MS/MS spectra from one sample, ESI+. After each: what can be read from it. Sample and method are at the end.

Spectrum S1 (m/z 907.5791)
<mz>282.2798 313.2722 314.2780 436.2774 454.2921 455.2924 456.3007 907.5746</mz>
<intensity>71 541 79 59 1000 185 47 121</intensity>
<assignment>"C18H36NO+" "" "" "" "" "" "C21H48NO5P2+" "C42H89N2O14P2+ (precursor)"</assignment>
-> The ion is C42H89N2O14P2+. It comes off at 348 s.

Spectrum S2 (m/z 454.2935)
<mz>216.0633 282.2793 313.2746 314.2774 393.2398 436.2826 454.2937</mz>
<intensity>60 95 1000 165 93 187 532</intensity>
<assignment>"C5H15NO6P+" "C18H36NO+ (C3H9O6P lost)" "C19H37O3+ (C2H8NO4P lost)" "" "C19H38O6P+ (C2H7NO lost)" "C21H43NO6P+ (H2O lost)" "C21H45NO7P+ (precursor)"</assignment>
-> lysophosphatidylethanolamine; LPE 16:0; C21H44NO7P; [M+H]+. It comes off at 348 s.

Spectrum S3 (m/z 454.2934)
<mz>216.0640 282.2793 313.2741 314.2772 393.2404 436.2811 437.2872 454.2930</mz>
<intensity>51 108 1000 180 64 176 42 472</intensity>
<assignment>"C5H15NO6P+" "C18H36NO+ (C3H9O6P lost)" "C19H37O3+ (C2H8NO4P lost)" "" "C19H38O6P+ (C2H7NO lost)" "C21H43NO6P+ (H2O lost)" "" "C21H45NO7P+ (precursor)"</assignment>
-> Lipid: LPE 16:0 (C21H44NO7P, [M+H]+). It comes off at 347 s.

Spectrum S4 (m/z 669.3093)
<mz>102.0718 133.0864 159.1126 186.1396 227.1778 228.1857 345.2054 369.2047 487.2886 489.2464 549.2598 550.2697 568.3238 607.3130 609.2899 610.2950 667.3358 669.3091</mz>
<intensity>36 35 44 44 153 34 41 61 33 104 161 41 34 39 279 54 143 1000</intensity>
<assignment>"" "" "" "C14H18+•" "" "" "C19H30NaO4+" "C21H30NaO4+" "" "C25H38NaO8+ (C6H12O6 lost)" "" "" "" "C30H48NaO11+ (CH2O3 lost)" "C29H46NaO12+ (C2H4O2 lost)" "" "" "C31H50NaO14+ (precursor)"</assignment>
-> The ion is C31H50NaO14+. It comes off at 344 s.

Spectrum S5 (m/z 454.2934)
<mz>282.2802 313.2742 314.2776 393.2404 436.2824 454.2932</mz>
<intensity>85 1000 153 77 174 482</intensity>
<assignment>"C18H36NO+ (C3H9O6P lost)" "C19H37O3+ (C2H8NO4P lost)" "" "C19H38O6P+ (C2H7NO lost)" "C21H43NO6P+ (H2O lost)" "C21H45NO7P+ (precursor)"</assignment>
-> Level 3: LPE 16:0 | C21H44NO7P | [M+H]+. The spectrum gives chain length, not branching or attachment site. It comes off at 349 s.

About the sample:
Organism or sample type: Homo sapiens
Mass spectrometer: maXis impact HD
Preparation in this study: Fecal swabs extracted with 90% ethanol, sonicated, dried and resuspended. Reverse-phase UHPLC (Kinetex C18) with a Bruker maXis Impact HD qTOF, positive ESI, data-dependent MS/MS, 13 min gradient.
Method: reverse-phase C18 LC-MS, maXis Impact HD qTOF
Material: stool (fecal swab)
Extract: 90% ethanol-water
Study: American Gut Phase 1 - Metabolomics
Keywords: human, stool, fecal, metabolome
Accession: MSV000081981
